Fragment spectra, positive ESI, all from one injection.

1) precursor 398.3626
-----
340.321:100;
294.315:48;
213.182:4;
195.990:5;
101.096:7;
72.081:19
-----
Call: Ion formula C24H48NO3+; adduct and structure open. RT 409 s.
Fragment ions: 340.321 C21H42NO2+ loss of C3H6O | 294.315 C20H40N+ | 101.096 C6H13O+ | 72.081 C4H10N+

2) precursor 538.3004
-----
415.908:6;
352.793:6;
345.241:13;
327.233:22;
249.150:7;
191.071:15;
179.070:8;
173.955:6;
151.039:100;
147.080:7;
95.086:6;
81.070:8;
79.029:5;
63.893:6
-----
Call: Ion C28H44NO9+, likely [M+NH4]+ of C28H40O9; structure open. RT 386 s.
Fragment ions: 345.241 C22H33O3+ | 327.233 C22H31O2+ | 191.071 C11H11O3+ | 179.070 C10H11O3+ | 151.039 C8H7O3+ | 147.080 C10H11O+ | 95.086 C7H11+ | 81.070 C6H9+

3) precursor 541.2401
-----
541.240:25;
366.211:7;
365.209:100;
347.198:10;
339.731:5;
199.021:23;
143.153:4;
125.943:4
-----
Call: Ion C28H38NaO9+, likely [M+Na]+ of C28H38O9; structure open. RT 369 s.
Fragment ions: 541.240 C28H38NaO9+ (precursor) | 365.209 C22H30NaO3+ | 347.198 C22H28NaO2+ | 199.021 C6H8NaO6+

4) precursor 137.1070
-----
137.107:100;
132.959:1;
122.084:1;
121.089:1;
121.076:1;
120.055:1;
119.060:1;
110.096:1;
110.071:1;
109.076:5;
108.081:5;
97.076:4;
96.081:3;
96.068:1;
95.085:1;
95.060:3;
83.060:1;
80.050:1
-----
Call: Ion formula C8H13N2+; adduct and structure open. RT 707 s.
Fragment ions: 137.107 C8H13N2+ (precursor) | 122.084 C7H10N2+• | 121.089 C8H11N+• | 121.076 C7H9N2+ loss of CH4 | 110.096 C7H12N+ loss of HCN | 109.076 C6H9N2+ loss of C2H4 | 108.081 C7H10N+ loss of CH3N | 97.076 C5H9N2+ loss of C3H4 | 96.081 C6H10N+ loss of C2H3N | 95.085 C7H11+ loss of CH2N2 | 95.060 C5H7N2+ loss of C3H6 | 83.060 C4H7N2+ loss of C4H6 | 80.050 C5H6N+ loss of C3H7N

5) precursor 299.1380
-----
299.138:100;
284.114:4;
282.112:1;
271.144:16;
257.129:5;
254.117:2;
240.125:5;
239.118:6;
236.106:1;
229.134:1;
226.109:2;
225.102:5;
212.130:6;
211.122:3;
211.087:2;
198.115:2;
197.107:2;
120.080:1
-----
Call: Ion C17H19N2O3+, likely [M+H]+ of C17H18N2O3; structure open. RT 529 s.
Fragment ions: 299.138 C17H19N2O3+ (precursor) | 284.114 C16H16N2O3+• | 282.112 C17H16NO3+ loss of NH3 | 271.144 C16H19N2O2+ loss of CO | 257.129 C15H17N2O2+ loss of C2H2O | 254.117 C16H16NO2+ loss of CH3NO | 240.125 C15H16N2O+• | 239.118 C15H15N2O+ loss of C2H4O2 | 229.134 C14H17N2O+ loss of C3H2O2 | 225.102 C14H13N2O+ loss of C3H6O2 | 212.130 C14H16N2+• | 211.087 C13H11N2O+ loss of C4H8O2 | 197.107 C13H13N2+

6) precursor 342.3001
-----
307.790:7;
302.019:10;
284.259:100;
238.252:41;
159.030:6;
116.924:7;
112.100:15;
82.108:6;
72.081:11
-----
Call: Ion C20H40NO3+, likely [M+H]+ of C20H39NO3; structure open. RT 328 s.
Fragment ions: 284.259 C17H34NO2+ loss of C3H6O | 238.252 C16H32N+ | 72.081 C4H10N+

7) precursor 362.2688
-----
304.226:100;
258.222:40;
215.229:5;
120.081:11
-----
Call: Ion formula C22H36NO3+; adduct and structure open. RT 316 s.
Fragment ions: 304.226 C19H30NO2+ loss of C3H6O | 258.222 C18H28N+ | 120.081 C8H10N+

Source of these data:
Organism or sample type: Homo sapiens
Acquired on: Q Exactive
This injection: clinical group: sleep deprivation; material: blood plasma; time: Visit2; sampling clock time: 17:20; extract: methanol-water (4:1); method: C18 positive mode Q Exactive
Project: ONR Primary - Human-Plasma
